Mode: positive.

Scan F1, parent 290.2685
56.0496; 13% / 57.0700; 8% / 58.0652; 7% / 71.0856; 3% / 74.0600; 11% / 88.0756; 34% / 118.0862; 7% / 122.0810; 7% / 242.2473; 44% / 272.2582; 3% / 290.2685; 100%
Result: The ion is C16H36NO3+. (p = 0.99). It comes off at 6.7 min.
Assigned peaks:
- m/z 56.0496 C3H6N+
- m/z 57.0700 C4H9+
- m/z 58.0652 C3H8N+
- m/z 71.0856 C5H11+
- m/z 74.0600 C3H8NO+
- m/z 88.0756 C4H10NO+
- m/z 118.0862 C5H12NO2+ (loss of C11H24O)
- m/z 122.0810 C4H12NO3+ (loss of C12H24)
- m/z 242.2473 C15H32NO+ (loss of CH4O2)
- m/z 272.2582 C16H34NO2+ (loss of H2O)
- m/z 290.2685 C16H36NO3+ (precursor)

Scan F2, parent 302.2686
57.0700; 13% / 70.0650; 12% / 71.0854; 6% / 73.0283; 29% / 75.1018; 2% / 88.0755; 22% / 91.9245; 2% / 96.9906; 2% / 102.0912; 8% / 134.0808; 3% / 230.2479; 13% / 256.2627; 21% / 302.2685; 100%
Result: Likely formula C17H35NO3 ([M+H]+, ion C17H36NO3+). (p = 0.76). It comes off at 6.7 min.
Assigned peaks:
- m/z 57.0700 C4H9+
- m/z 70.0650 C4H8N+
- m/z 71.0854 C5H11+
- m/z 73.0283 C3H5O2+
- m/z 88.0755 C4H10NO+
- m/z 102.0912 C5H12NO+
- m/z 134.0808 C5H12NO3+ (loss of C12H24)
- m/z 230.2479 C14H32NO+ (loss of C3H4O2)
- m/z 256.2627 C16H34NO+ (loss of CH2O2)
- m/z 302.2685 C17H36NO3+ (precursor)

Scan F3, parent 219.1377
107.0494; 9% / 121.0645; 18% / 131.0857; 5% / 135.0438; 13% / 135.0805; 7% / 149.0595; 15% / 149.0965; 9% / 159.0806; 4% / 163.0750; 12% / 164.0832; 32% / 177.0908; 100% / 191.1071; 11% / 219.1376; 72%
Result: The ion is C14H19O2+. (p = 0.99). It comes off at 6.7 min.
Possible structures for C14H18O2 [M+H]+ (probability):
- 2,2,7,7-tetramethyl-3,6-dihydrofuro[3,2-g][1]benzofuran, CC1(C)Cc2ccc3c(c2O1)OC(C)(C)C3, p=12%
- 3,8-dimethyl-2,3,4,7,8,9-hexahydropyrano[2,3-g]chromene, CC1COc2cc3c(cc2C1)OCC(C)C3, p=5%
- 2,2-dimethyl-7-(2-methylprop-2-enoxy)-3H-1-benzofuran, C=C(C)COc1cccc2c1OC(C)(C)C2, p=4%
- other, p=79%
Assigned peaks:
- m/z 107.0494 C7H7O+ (loss of C7H12O)
- m/z 121.0645 C8H9O+ (loss of C6H10O)
- m/z 131.0857 C10H11+ (loss of C4H8O2)
- m/z 135.0438 C8H7O2+ (loss of C6H12)
- m/z 135.0805 C9H11O+ (loss of C5H8O)
- m/z 149.0595 C9H9O2+ (loss of C5H10)
- m/z 149.0965 C10H13O+ (loss of C4H6O)
- m/z 159.0806 C11H11O+ (loss of C3H8O)
- m/z 163.0750 C10H11O2+ (loss of C4H8)
- m/z 164.0832 C10H12O2+•
- m/z 177.0908 C11H13O2+ (loss of C3H6)
- m/z 191.1071 C12H15O2+ (loss of C2H4)
- m/z 219.1376 C14H19O2+ (precursor)

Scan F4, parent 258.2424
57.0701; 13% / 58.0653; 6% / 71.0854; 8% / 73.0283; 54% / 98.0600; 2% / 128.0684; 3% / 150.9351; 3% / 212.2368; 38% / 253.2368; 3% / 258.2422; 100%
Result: Likely formula C15H31NO2 ([M+H]+, ion C15H32NO2+). (p = 0.85). It comes off at 6.7 min.
Assigned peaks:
- m/z 57.0701 C4H9+
- m/z 58.0653 C3H8N+
- m/z 71.0854 C5H11+ (loss of C10H21NO2)
- m/z 73.0283 C3H5O2+ (loss of C12H27N)
- m/z 98.0600 C5H8NO+ (loss of C10H24O)
- m/z 212.2368 C14H30N+ (loss of CH2O2)
- m/z 258.2422 C15H32NO2+ (precursor)

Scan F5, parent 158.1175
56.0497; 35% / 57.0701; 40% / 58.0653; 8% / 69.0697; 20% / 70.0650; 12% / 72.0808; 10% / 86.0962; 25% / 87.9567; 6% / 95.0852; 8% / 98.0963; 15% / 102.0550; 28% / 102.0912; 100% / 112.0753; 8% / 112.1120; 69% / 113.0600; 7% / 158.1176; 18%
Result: Likely formula C8H15NO2 ([M+H]+, ion C8H16NO2+). (p = 0.90). It comes off at 6.8 min.
Assigned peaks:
- m/z 56.0497 C3H6N+ (loss of C5H10O2)
- m/z 57.0701 C4H9+ (loss of C4H7NO2)
- m/z 58.0653 C3H8N+ (loss of C5H8O2)
- m/z 69.0697 C5H9+ (loss of C3H7NO2)
- m/z 70.0650 C4H8N+ (loss of C4H8O2)
- m/z 72.0808 C4H10N+ (loss of C4H6O2)
- m/z 86.0962 C5H12N+ (loss of C3H4O2)
- m/z 95.0852 C7H11+ (loss of CH5NO2)
- m/z 98.0963 C6H12N+ (loss of C2H4O2)
- m/z 102.0550 C4H8NO2+ (loss of C4H8)
- m/z 102.0912 C5H12NO+ (loss of C3H4O)
- m/z 112.0753 C6H10NO+ (loss of C2H6O)
- m/z 112.1120 C7H14N+ (loss of CH2O2)
- m/z 113.0600 C6H9O2+ (loss of C2H7N)
- m/z 158.1176 C8H16NO2+ (precursor)

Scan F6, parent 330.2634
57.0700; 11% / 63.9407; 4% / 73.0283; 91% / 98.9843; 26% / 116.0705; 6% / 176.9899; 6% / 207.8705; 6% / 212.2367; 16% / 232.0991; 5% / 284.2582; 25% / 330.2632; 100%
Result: The ion is C18H36NO4+. (p = 0.98). It comes off at 6.9 min.
Assigned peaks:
- m/z 57.0700 C4H9+
- m/z 73.0283 C3H5O2+
- m/z 116.0705 C5H10NO2+
- m/z 212.2367 C14H30N+ (loss of C4H6O4)
- m/z 284.2582 C17H34NO2+ (loss of CH2O2)
- m/z 330.2632 C18H36NO4+ (precursor)

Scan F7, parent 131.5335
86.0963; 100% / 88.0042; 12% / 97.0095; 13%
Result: Unassigned. It comes off at 6.9 min.

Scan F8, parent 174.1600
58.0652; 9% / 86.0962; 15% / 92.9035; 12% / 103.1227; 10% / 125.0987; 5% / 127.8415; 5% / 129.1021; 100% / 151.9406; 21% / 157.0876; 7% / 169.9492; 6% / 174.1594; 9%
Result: The ion is C8H20N3O+. (p = 1.00). It comes off at 7.0 min.
Possible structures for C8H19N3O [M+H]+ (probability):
- 1-[3-(dimethylamino)propyl]-3-ethylurea, CCNC(=O)NCCCN(C)C, p=20%
- other, p=80%
Assigned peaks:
- m/z 58.0652 C3H8N+ (loss of C5H12N2O)
- m/z 86.0962 C5H12N+ (loss of C3H8N2O)
- m/z 103.1227 C5H15N2+ (loss of C3H5NO)
- m/z 129.1021 C6H13N2O+ (loss of C2H7N)
- m/z 174.1594 C8H20N3O+ (precursor)

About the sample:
Mass spectrometer: Q Exactive
Run type: blank
Dataset: BAAT knockout mouse metabolome
Keywords: Mouse, bile acid, BAAT
